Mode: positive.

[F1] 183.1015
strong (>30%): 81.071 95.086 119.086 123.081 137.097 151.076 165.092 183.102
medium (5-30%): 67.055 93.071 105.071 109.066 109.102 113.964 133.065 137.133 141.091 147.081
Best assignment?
The ion is C10H15O3+. Retention time: 8.3 min.
Peak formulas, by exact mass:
- m/z 183.102 C10H15O3+ precursor
- m/z 165.092 C10H13O2+ loss of H2O
- m/z 151.076 C9H11O2+ loss of CH4O
- m/z 147.081 C10H11O+ loss of 2 H2O
- m/z 141.091 C8H13O2+ loss of C2H2O
- m/z 137.097 C9H13O+ loss of CH2O2
- m/z 133.065 C9H9O+ loss of CH6O2
- m/z 119.086 C9H11+ loss of CH2O2 + H2O
- m/z 109.102 C8H13+ loss of C2H2O3
- m/z 109.066 C7H9O+ loss of C3H6O2
- m/z 105.071 C8H9+ loss of C2H6O3
- m/z 95.086 C7H11+ loss of C3H4O3
- m/z 93.071 C7H9+ loss of C3H6O3
- m/z 81.071 C6H9+
- m/z 67.055 C5H7+

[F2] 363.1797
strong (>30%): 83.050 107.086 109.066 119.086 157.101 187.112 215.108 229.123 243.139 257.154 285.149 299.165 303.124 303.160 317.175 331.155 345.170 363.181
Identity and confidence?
The ion is C20H27O6+. Retention time: 8.5 min.
Peak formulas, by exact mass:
- m/z 363.181 C20H27O6+ precursor
- m/z 345.170 C20H25O5+ loss of H2O
- m/z 331.155 C19H23O5+ loss of CH4O
- m/z 317.175 C19H25O4+ loss of CH2O2
- m/z 303.160 C18H23O4+ loss of C2H4O2
- m/z 303.124 C17H19O5+ loss of C3H8O
- m/z 299.165 C19H23O3+ loss of CH2O2 + H2O
- m/z 285.149 C18H21O3+ loss of C2H6O3
- m/z 257.154 C17H21O2+
- m/z 243.139 C16H19O2+
- m/z 229.123 C15H17O2+
- m/z 215.108 C14H15O2+
- m/z 187.112 C13H15O+
- m/z 157.101 C12H13+
- m/z 119.086 C9H11+
- m/z 109.066 C7H9O+
- m/z 107.086 C8H11+
- m/z 83.050 C5H7O+

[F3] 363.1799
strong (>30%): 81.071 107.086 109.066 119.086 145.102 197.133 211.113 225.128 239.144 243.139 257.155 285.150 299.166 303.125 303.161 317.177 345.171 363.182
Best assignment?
Likely formula C20H26O6 ([M+H]+, ion C20H27O6+). Retention time: 8.3 min.
Peak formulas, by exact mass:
- m/z 363.182 C20H27O6+ precursor
- m/z 345.171 C20H25O5+ loss of H2O
- m/z 317.177 C19H25O4+ loss of CH2O2
- m/z 303.161 C18H23O4+ loss of C2H4O2
- m/z 303.125 C17H19O5+ loss of C3H8O
- m/z 299.166 C19H23O3+ loss of CH2O2 + H2O
- m/z 285.150 C18H21O3+ loss of C2H6O3
- m/z 257.155 C17H21O2+
- m/z 243.139 C16H19O2+
- m/z 239.144 C17H19O+
- m/z 225.128 C16H17O+
- m/z 211.113 C15H15O+
- m/z 197.133 C15H17+
- m/z 119.086 C9H11+
- m/z 109.066 C7H9O+
- m/z 107.086 C8H11+
- m/z 81.071 C6H9+

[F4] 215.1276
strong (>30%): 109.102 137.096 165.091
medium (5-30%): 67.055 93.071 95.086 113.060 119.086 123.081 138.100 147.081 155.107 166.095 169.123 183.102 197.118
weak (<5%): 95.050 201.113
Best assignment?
Likely formula C11H18O4 ([M+H]+, ion C11H19O4+). Retention time: 8.4 min.
Peak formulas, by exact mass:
- m/z 201.113 C10H17O4+ loss of CH2
- m/z 197.118 C11H17O3+ loss of H2O
- m/z 183.102 C10H15O3+ loss of CH4O
- m/z 169.123 C10H17O2+ loss of CH2O2
- m/z 165.091 C10H13O2+ loss of CH6O2
- m/z 155.107 C9H15O2+ loss of C2H4O2
- m/z 147.081 C10H11O+ loss of CH8O3
- m/z 137.096 C9H13O+ loss of C2H6O3
- m/z 119.086 C9H11+ loss of C2H8O4
- m/z 113.060 C6H9O2+
- m/z 109.102 C8H13+
- m/z 95.086 C7H11+
- m/z 95.050 C6H7O+
- m/z 93.071 C7H9+
- m/z 67.055 C5H7+

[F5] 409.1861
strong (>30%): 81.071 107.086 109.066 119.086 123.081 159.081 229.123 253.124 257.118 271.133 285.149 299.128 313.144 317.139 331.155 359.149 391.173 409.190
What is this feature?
Likely formula C21H28O8 ([M+H]+, ion C21H29O8+). Retention time: 8.7 min.
Peak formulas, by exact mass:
- m/z 409.190 C21H29O8+ precursor
- m/z 331.155 C19H23O5+ loss of C2H6O3
- m/z 317.139 C18H21O5+ loss of C3H8O3
- m/z 313.144 C19H21O4+ loss of C2H8O4
- m/z 299.128 C18H19O4+
- m/z 285.149 C18H21O3+
- m/z 271.133 C17H19O3+
- m/z 257.118 C16H17O3+
- m/z 229.123 C15H17O2+
- m/z 159.081 C11H11O+
- m/z 119.086 C9H11+
- m/z 109.066 C7H9O+
- m/z 107.086 C8H11+
- m/z 81.071 C6H9+

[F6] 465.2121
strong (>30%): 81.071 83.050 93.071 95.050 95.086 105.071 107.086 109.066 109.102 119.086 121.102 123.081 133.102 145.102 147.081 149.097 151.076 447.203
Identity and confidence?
Likely formula C24H32O9 ([M+H]+, ion C24H33O9+). Retention time: 8.4 min.
Peak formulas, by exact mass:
- m/z 447.203 C24H31O8+ loss of H2O
- m/z 151.076 C9H11O2+
- m/z 149.097 C10H13O+
- m/z 147.081 C10H11O+
- m/z 119.086 C9H11+
- m/z 109.102 C8H13+
- m/z 109.066 C7H9O+
- m/z 107.086 C8H11+
- m/z 105.071 C8H9+
- m/z 95.086 C7H11+
- m/z 95.050 C6H7O+
- m/z 93.071 C7H9+
- m/z 83.050 C5H7O+
- m/z 81.071 C6H9+

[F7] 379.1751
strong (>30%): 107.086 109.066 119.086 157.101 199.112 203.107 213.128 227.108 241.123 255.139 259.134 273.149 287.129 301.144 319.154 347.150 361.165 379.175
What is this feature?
Likely formula C20H26O7 ([M+H]+, ion C20H27O7+). Retention time: 8.3 min.
Peak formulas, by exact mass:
- m/z 379.175 C20H27O7+ precursor
- m/z 361.165 C20H25O6+ loss of H2O
- m/z 347.150 C19H23O6+ loss of CH4O
- m/z 319.154 C18H23O5+ loss of C2H4O2
- m/z 301.144 C18H21O4+ loss of C2H6O3
- m/z 287.129 C17H19O4+ loss of C3H8O3
- m/z 273.149 C17H21O3+
- m/z 259.134 C16H19O3+
- m/z 255.139 C17H19O2+
- m/z 241.123 C16H17O2+
- m/z 227.108 C15H15O2+
- m/z 213.128 C15H17O+
- m/z 203.107 C13H15O2+
- m/z 199.112 C14H15O+
- m/z 157.101 C12H13+
- m/z 119.086 C9H11+
- m/z 109.066 C7H9O+
- m/z 107.086 C8H11+

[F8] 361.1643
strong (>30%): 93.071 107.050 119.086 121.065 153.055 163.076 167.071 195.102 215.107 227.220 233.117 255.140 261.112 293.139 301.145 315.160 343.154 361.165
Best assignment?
The ion is C20H25O6+. Retention time: 8.4 min.
Peak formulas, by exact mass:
- m/z 361.165 C20H25O6+ precursor
- m/z 343.154 C20H23O5+ loss of H2O
- m/z 315.160 C19H23O4+ loss of CH2O2
- m/z 301.145 C18H21O4+ loss of C2H4O2
- m/z 293.139 C16H21O5+ loss of C4H4O
- m/z 261.112 C15H17O4+
- m/z 255.140 C17H19O2+
- m/z 233.117 C14H17O3+
- m/z 215.107 C14H15O2+
- m/z 195.102 C11H15O3+
- m/z 167.071 C9H11O3+
- m/z 163.076 C10H11O2+
- m/z 153.055 C8H9O3+
- m/z 121.065 C8H9O+
- m/z 119.086 C9H11+
- m/z 107.050 C7H7O+
- m/z 93.071 C7H9+

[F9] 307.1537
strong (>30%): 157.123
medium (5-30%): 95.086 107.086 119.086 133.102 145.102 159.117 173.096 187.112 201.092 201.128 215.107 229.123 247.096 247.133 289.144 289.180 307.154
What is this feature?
The ion is C17H23O5+. Retention time: 8.6 min.
Peak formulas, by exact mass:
- m/z 307.154 C17H23O5+ precursor
- m/z 289.144 C17H21O4+ loss of H2O
- m/z 229.123 C15H17O2+ loss of C2H6O3
- m/z 215.107 C14H15O2+ loss of C3H8O3
- m/z 201.128 C14H17O+
- m/z 201.092 C13H13O2+
- m/z 187.112 C13H15O+
- m/z 173.096 C12H13O+
- m/z 159.117 C12H15+
- m/z 157.123 C9H17O2+
- m/z 119.086 C9H11+
- m/z 107.086 C8H11+
- m/z 95.086 C7H11+

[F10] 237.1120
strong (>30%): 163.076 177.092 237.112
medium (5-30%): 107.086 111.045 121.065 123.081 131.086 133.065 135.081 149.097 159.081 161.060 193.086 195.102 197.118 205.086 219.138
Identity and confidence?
The ion is C13H17O4+. Retention time: 8.3 min.
Peak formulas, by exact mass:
- m/z 237.112 C13H17O4+ precursor
- m/z 205.086 C12H13O3+ loss of CH4O
- m/z 195.102 C11H15O3+ loss of C2H2O
- m/z 193.086 C11H13O3+ loss of C2H4O
- m/z 177.092 C11H13O2+ loss of C2H4O2
- m/z 163.076 C10H11O2+ loss of C3H6O2
- m/z 161.060 C10H9O2+ loss of C3H8O2
- m/z 159.081 C11H11O+ loss of C2H6O3
- m/z 149.097 C10H13O+ loss of C3H4O3
- m/z 133.065 C9H9O+
- m/z 131.086 C10H11+
- m/z 121.065 C8H9O+
- m/z 111.045 C6H7O2+
- m/z 107.086 C8H11+

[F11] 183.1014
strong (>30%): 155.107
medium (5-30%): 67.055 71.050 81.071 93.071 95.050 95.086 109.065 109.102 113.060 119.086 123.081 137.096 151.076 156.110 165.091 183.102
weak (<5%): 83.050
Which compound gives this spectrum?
The ion is C10H15O3+. Retention time: 8.5 min.
Peak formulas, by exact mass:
- m/z 183.102 C10H15O3+ precursor
- m/z 165.091 C10H13O2+ loss of H2O
- m/z 155.107 C9H15O2+ loss of CO
- m/z 151.076 C9H11O2+ loss of CH4O
- m/z 137.096 C9H13O+ loss of CH2O2
- m/z 119.086 C9H11+ loss of CH2O2 + H2O
- m/z 113.060 C6H9O2+ loss of C4H6O
- m/z 109.102 C8H13+ loss of C2H2O3
- m/z 109.065 C7H9O+ loss of C3H6O2
- m/z 95.086 C7H11+ loss of C3H4O3
- m/z 95.050 C6H7O+ loss of C4H8O2
- m/z 93.071 C7H9+ loss of C3H6O3
- m/z 83.050 C5H7O+
- m/z 81.071 C6H9+
- m/z 71.050 C4H7O+
- m/z 67.055 C5H7+

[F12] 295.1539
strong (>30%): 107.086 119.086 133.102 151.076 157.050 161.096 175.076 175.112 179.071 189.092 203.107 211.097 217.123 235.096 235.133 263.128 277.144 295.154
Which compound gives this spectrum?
Likely formula C16H22O5 ([M+H]+, ion C16H23O5+). Retention time: 8.2 min.
Peak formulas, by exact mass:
- m/z 295.154 C16H23O5+ precursor
- m/z 277.144 C16H21O4+ loss of H2O
- m/z 263.128 C15H19O4+ loss of CH4O
- m/z 217.123 C14H17O2+ loss of C2H6O3
- m/z 211.097 C11H15O4+ loss of C5H8O
- m/z 203.107 C13H15O2+ loss of C3H8O3
- m/z 189.092 C12H13O2+
- m/z 179.071 C10H11O3+
- m/z 175.112 C12H15O+
- m/z 175.076 C11H11O2+
- m/z 161.096 C11H13O+
- m/z 157.050 C7H9O4+
- m/z 151.076 C9H11O2+
- m/z 119.086 C9H11+
- m/z 107.086 C8H11+

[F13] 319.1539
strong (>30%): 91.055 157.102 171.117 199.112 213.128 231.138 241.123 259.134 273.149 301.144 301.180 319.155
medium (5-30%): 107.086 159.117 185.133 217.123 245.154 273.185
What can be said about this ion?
The ion is C18H23O5+. Retention time: 8.2 min.
Peak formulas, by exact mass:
- m/z 319.155 C18H23O5+ precursor
- m/z 301.144 C18H21O4+ loss of H2O
- m/z 273.149 C17H21O3+ loss of CH2O2
- m/z 259.134 C16H19O3+ loss of C2H4O2
- m/z 245.154 C16H21O2+ loss of C2H2O3
- m/z 241.123 C16H17O2+ loss of C2H6O3
- m/z 231.138 C15H19O2+ loss of C3H4O3
- m/z 217.123 C14H17O2+
- m/z 213.128 C15H17O+
- m/z 199.112 C14H15O+
- m/z 185.133 C14H17+
- m/z 171.117 C13H15+
- m/z 159.117 C12H15+
- m/z 157.102 C12H13+
- m/z 107.086 C8H11+
- m/z 91.055 C7H7+

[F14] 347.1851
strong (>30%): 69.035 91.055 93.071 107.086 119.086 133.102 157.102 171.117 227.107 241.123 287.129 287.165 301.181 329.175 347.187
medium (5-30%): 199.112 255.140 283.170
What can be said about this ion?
The ion is C20H27O5+. Retention time: 8.4 min.
Peak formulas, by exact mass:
- m/z 347.187 C20H27O5+ precursor
- m/z 329.175 C20H25O4+ loss of H2O
- m/z 301.181 C19H25O3+ loss of CH2O2
- m/z 287.165 C18H23O3+ loss of C2H4O2
- m/z 287.129 C17H19O4+ loss of C3H8O
- m/z 283.170 C19H23O2+ loss of CH2O2 + H2O
- m/z 255.140 C17H19O2+ loss of C3H8O3
- m/z 241.123 C16H17O2+
- m/z 227.107 C15H15O2+
- m/z 199.112 C14H15O+
- m/z 171.117 C13H15+
- m/z 157.102 C12H13+
- m/z 119.086 C9H11+
- m/z 107.086 C8H11+
- m/z 93.071 C7H9+
- m/z 91.055 C7H7+
- m/z 69.035 C4H5O+

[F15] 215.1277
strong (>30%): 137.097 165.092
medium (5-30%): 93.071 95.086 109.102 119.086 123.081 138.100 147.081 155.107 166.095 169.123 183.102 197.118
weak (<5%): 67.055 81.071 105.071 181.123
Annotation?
Likely formula C11H18O4 ([M+H]+, ion C11H19O4+). Retention time: 8.2 min.
Peak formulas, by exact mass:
- m/z 197.118 C11H17O3+ loss of H2O
- m/z 183.102 C10H15O3+ loss of CH4O
- m/z 169.123 C10H17O2+ loss of CH2O2
- m/z 165.092 C10H13O2+ loss of CH6O2
- m/z 155.107 C9H15O2+ loss of C2H4O2
- m/z 147.081 C10H11O+ loss of CH8O3
- m/z 137.097 C9H13O+ loss of C2H6O3
- m/z 119.086 C9H11+ loss of C2H8O4
- m/z 109.102 C8H13+
- m/z 105.071 C8H9+
- m/z 95.086 C7H11+
- m/z 93.071 C7H9+
- m/z 81.071 C6H9+
- m/z 67.055 C5H7+

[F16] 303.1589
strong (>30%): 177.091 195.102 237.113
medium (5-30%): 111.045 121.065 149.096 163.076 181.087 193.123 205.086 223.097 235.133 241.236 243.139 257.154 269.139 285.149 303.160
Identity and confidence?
Tentative composition C18H23O4+. Retention time: 8.2 min.
Peak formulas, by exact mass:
- m/z 303.160 C18H23O4+ precursor
- m/z 285.149 C18H21O3+ loss of H2O
- m/z 257.154 C17H21O2+ loss of CH2O2
- m/z 243.139 C16H19O2+ loss of C2H4O2
- m/z 237.113 C13H17O4+ loss of C5H6
- m/z 235.133 C14H19O3+ loss of C4H4O
- m/z 223.097 C12H15O4+ loss of C6H8
- m/z 205.086 C12H13O3+ loss of C6H10O
- m/z 195.102 C11H15O3+
- m/z 193.123 C12H17O2+
- m/z 181.087 C10H13O3+
- m/z 177.091 C11H13O2+
- m/z 163.076 C10H11O2+
- m/z 149.096 C10H13O+
- m/z 121.065 C8H9O+
- m/z 111.045 C6H7O2+

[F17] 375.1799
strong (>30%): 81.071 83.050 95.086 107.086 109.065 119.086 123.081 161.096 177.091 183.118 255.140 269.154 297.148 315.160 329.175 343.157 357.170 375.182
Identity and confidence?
The ion is C21H27O6+. Retention time: 8.6 min.
Peak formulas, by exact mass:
- m/z 375.182 C21H27O6+ precursor
- m/z 329.175 C20H25O4+ loss of CH2O2
- m/z 315.160 C19H23O4+ loss of C2H4O2
- m/z 269.154 C18H21O2+
- m/z 255.140 C17H19O2+
- m/z 183.118 C14H15+
- m/z 177.091 C11H13O2+
- m/z 161.096 C11H13O+
- m/z 119.086 C9H11+
- m/z 109.065 C7H9O+
- m/z 107.086 C8H11+
- m/z 95.086 C7H11+
- m/z 83.050 C5H7O+
- m/z 81.071 C6H9+

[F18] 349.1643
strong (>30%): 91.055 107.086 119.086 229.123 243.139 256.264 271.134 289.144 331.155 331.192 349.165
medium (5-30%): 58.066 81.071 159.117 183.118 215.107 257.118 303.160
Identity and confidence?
The ion is C19H25O6+. Retention time: 8.3 min.
Peak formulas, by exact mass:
- m/z 349.165 C19H25O6+ precursor
- m/z 331.155 C19H23O5+ loss of H2O
- m/z 303.160 C18H23O4+ loss of CH2O2
- m/z 289.144 C17H21O4+ loss of C2H4O2
- m/z 271.134 C17H19O3+ loss of C2H6O3
- m/z 257.118 C16H17O3+ loss of C3H8O3
- m/z 243.139 C16H19O2+
- m/z 229.123 C15H17O2+
- m/z 215.107 C14H15O2+
- m/z 183.118 C14H15+
- m/z 159.117 C12H15+
- m/z 119.086 C9H11+
- m/z 107.086 C8H11+
- m/z 91.055 C7H7+
- m/z 81.071 C6H9+

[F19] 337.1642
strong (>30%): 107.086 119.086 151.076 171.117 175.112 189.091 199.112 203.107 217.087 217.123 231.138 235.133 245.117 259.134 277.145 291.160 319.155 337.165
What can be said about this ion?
The ion is C18H25O6+. Retention time: 8.3 min.
Peak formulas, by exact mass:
- m/z 337.165 C18H25O6+ precursor
- m/z 319.155 C18H23O5+ loss of H2O
- m/z 291.160 C17H23O4+ loss of CH2O2
- m/z 277.145 C16H21O4+ loss of C2H4O2
- m/z 259.134 C16H19O3+ loss of C2H6O3
- m/z 235.133 C14H19O3+
- m/z 231.138 C15H19O2+
- m/z 217.123 C14H17O2+
- m/z 217.087 C13H13O3+
- m/z 203.107 C13H15O2+
- m/z 199.112 C14H15O+
- m/z 189.091 C12H13O2+
- m/z 175.112 C12H15O+
- m/z 171.117 C13H15+
- m/z 151.076 C9H11O2+
- m/z 119.086 C9H11+
- m/z 107.086 C8H11+

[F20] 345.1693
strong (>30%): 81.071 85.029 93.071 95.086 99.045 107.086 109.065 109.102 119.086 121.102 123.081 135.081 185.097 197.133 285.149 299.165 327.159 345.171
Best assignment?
The ion is C20H25O5+. Retention time: 8.5 min.
Peak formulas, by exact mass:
- m/z 345.171 C20H25O5+ precursor
- m/z 299.165 C19H23O3+ loss of CH2O2
- m/z 285.149 C18H21O3+ loss of C2H4O2
- m/z 197.133 C15H17+
- m/z 185.097 C13H13O+
- m/z 119.086 C9H11+
- m/z 109.102 C8H13+
- m/z 109.065 C7H9O+
- m/z 107.086 C8H11+
- m/z 99.045 C5H7O2+
- m/z 95.086 C7H11+
- m/z 93.071 C7H9+
- m/z 85.029 C4H5O2+
- m/z 81.071 C6H9+

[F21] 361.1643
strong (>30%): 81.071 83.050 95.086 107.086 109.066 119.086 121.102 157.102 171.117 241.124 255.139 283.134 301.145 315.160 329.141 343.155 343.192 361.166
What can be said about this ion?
The ion is C20H25O6+. Retention time: 8.6 min.
Peak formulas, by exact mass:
- m/z 361.166 C20H25O6+ precursor
- m/z 343.155 C20H23O5+ loss of H2O
- m/z 329.141 C19H21O5+ loss of CH4O
- m/z 315.160 C19H23O4+ loss of CH2O2
- m/z 301.145 C18H21O4+ loss of C2H4O2
- m/z 283.134 C18H19O3+ loss of C2H6O3
- m/z 255.139 C17H19O2+
- m/z 241.124 C16H17O2+
- m/z 171.117 C13H15+
- m/z 157.102 C12H13+
- m/z 119.086 C9H11+
- m/z 109.066 C7H9O+
- m/z 107.086 C8H11+
- m/z 95.086 C7H11+
- m/z 83.050 C5H7O+
- m/z 81.071 C6H9+

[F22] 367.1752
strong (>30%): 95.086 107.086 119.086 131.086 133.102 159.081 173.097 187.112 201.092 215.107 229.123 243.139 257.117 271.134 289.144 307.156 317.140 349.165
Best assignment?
The ion is C19H27O7+. Retention time: 8.3 min.
Peak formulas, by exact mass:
- m/z 349.165 C19H25O6+ loss of H2O
- m/z 317.140 C18H21O5+ loss of CH6O2
- m/z 307.156 C17H23O5+ loss of C2H4O2
- m/z 289.144 C17H21O4+ loss of C2H6O3
- m/z 271.134 C17H19O3+ loss of C2H8O4
- m/z 243.139 C16H19O2+
- m/z 229.123 C15H17O2+
- m/z 215.107 C14H15O2+
- m/z 201.092 C13H13O2+
- m/z 187.112 C13H15O+
- m/z 173.097 C12H13O+
- m/z 159.081 C11H11O+
- m/z 131.086 C10H11+
- m/z 119.086 C9H11+
- m/z 107.086 C8H11+
- m/z 95.086 C7H11+

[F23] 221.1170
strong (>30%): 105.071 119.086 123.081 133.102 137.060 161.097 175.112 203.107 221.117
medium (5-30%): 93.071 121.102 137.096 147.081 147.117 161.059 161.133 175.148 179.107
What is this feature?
Unknown. Retention time: 8.6 min.

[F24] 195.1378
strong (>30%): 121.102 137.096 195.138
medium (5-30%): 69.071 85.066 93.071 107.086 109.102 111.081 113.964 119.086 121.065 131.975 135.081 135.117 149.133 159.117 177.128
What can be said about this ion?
The ion is C12H19O2+. Retention time: 8.5 min.
Peak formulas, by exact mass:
- m/z 195.138 C12H19O2+ precursor
- m/z 177.128 C12H17O+ loss of H2O
- m/z 159.117 C12H15+ loss of 2 H2O
- m/z 149.133 C11H17+ loss of CH2O2
- m/z 137.096 C9H13O+ loss of C3H6O
- m/z 135.117 C10H15+ loss of C2H4O2
- m/z 121.065 C8H9O+ loss of C4H10O
- m/z 119.086 C9H11+ loss of C3H8O2
- m/z 111.081 C7H11O+ loss of C5H8O
- m/z 109.102 C8H13+ loss of C4H6O2
- m/z 107.086 C8H11+ loss of C4H8O2
- m/z 93.071 C7H9+
- m/z 85.066 C5H9O+
- m/z 69.071 C5H9+

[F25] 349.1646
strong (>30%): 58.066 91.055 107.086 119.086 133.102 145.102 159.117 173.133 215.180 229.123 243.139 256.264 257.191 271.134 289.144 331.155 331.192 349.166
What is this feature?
The ion is C19H25O6+. Retention time: 8.5 min.
Peak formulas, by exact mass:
- m/z 349.166 C19H25O6+ precursor
- m/z 331.155 C19H23O5+ loss of H2O
- m/z 289.144 C17H21O4+ loss of C2H4O2
- m/z 271.134 C17H19O3+ loss of C2H6O3
- m/z 243.139 C16H19O2+
- m/z 229.123 C15H17O2+
- m/z 215.180 C16H23+
- m/z 173.133 C13H17+
- m/z 159.117 C12H15+
- m/z 119.086 C9H11+
- m/z 107.086 C8H11+
- m/z 91.055 C7H7+

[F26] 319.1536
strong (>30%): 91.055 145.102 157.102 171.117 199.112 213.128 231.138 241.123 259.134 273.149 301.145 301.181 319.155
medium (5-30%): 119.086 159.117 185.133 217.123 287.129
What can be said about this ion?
The ion is C18H23O5+. Retention time: 8.4 min.
Peak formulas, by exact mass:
- m/z 319.155 C18H23O5+ precursor
- m/z 301.145 C18H21O4+ loss of H2O
- m/z 287.129 C17H19O4+ loss of CH4O
- m/z 273.149 C17H21O3+ loss of CH2O2
- m/z 259.134 C16H19O3+ loss of C2H4O2
- m/z 241.123 C16H17O2+ loss of C2H6O3
- m/z 231.138 C15H19O2+ loss of C3H4O3
- m/z 217.123 C14H17O2+
- m/z 213.128 C15H17O+
- m/z 199.112 C14H15O+
- m/z 185.133 C14H17+
- m/z 171.117 C13H15+
- m/z 159.117 C12H15+
- m/z 157.102 C12H13+
- m/z 119.086 C9H11+
- m/z 91.055 C7H7+

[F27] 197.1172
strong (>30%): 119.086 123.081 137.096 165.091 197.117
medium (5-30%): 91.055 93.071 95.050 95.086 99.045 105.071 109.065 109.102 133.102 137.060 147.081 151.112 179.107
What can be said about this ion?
The ion is C11H17O3+. Retention time: 8.3 min.
Peak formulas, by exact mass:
- m/z 197.117 C11H17O3+ precursor
- m/z 179.107 C11H15O2+ loss of H2O
- m/z 165.091 C10H13O2+ loss of CH4O
- m/z 151.112 C10H15O+ loss of CH2O2
- m/z 147.081 C10H11O+ loss of CH6O2
- m/z 137.096 C9H13O+ loss of C2H4O2
- m/z 137.060 C8H9O2+ loss of C3H8O
- m/z 119.086 C9H11+ loss of C2H6O3
- m/z 109.102 C8H13+ loss of C3H4O3
- m/z 109.065 C7H9O+ loss of C4H8O2
- m/z 105.071 C8H9+ loss of C3H8O3
- m/z 99.045 C5H7O2+ loss of C6H10O
- m/z 95.086 C7H11+
- m/z 95.050 C6H7O+
- m/z 93.071 C7H9+
- m/z 91.055 C7H7+

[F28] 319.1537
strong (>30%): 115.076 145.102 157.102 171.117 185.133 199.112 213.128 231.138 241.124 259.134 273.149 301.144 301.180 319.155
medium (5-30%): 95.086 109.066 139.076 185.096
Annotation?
The ion is C18H23O5+. Retention time: 8.6 min.
Peak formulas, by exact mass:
- m/z 319.155 C18H23O5+ precursor
- m/z 301.144 C18H21O4+ loss of H2O
- m/z 273.149 C17H21O3+ loss of CH2O2
- m/z 259.134 C16H19O3+ loss of C2H4O2
- m/z 241.124 C16H17O2+ loss of C2H6O3
- m/z 231.138 C15H19O2+ loss of C3H4O3
- m/z 213.128 C15H17O+
- m/z 199.112 C14H15O+
- m/z 185.133 C14H17+
- m/z 185.096 C13H13O+
- m/z 171.117 C13H15+
- m/z 157.102 C12H13+
- m/z 139.076 C8H11O2+
- m/z 115.076 C6H11O2+
- m/z 109.066 C7H9O+
- m/z 95.086 C7H11+

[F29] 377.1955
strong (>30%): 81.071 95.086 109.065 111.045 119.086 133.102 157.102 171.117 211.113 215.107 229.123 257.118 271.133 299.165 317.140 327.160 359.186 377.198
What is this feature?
Likely formula C21H28O6 ([M+H]+, ion C21H29O6+). Retention time: 8.6 min.
Possible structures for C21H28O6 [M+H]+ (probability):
- picrasin B, COC1=C(C)C2CC(=O)OC3CC4C(C)CC(O)C(=O)C4(C)C(C1=O)C32C: 0.26
- COC1CC2C3(C)CCCC2(C2=C1C(O)=C(C(C)C)C(=O)C2=O)C(O)OC3: 0.04
- COC1=CC(C)C2CC3OC(=O)CC4C(C)=C(O)C(=O)C(C34C)C2(C)C1O (in silico): 0.03
- other: 0.67
Peak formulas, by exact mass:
- m/z 377.198 C21H29O6+ precursor
- m/z 359.186 C21H27O5+ loss of H2O
- m/z 327.160 C20H23O4+ loss of CH6O2
- m/z 317.140 C18H21O5+ loss of C3H8O
- m/z 299.165 C19H23O3+ loss of C2H6O3
- m/z 271.133 C17H19O3+
- m/z 257.118 C16H17O3+
- m/z 229.123 C15H17O2+
- m/z 215.107 C14H15O2+
- m/z 211.113 C15H15O+
- m/z 171.117 C13H15+
- m/z 157.102 C12H13+
- m/z 119.086 C9H11+
- m/z 111.045 C6H7O2+
- m/z 109.065 C7H9O+
- m/z 95.086 C7H11+
- m/z 81.071 C6H9+

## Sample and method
Source given for the study: environmental samples
Run details: extract: PPL solid-phase extraction; method: laboratory 12; material: marine dissolved organic matter, PPL extract
Study: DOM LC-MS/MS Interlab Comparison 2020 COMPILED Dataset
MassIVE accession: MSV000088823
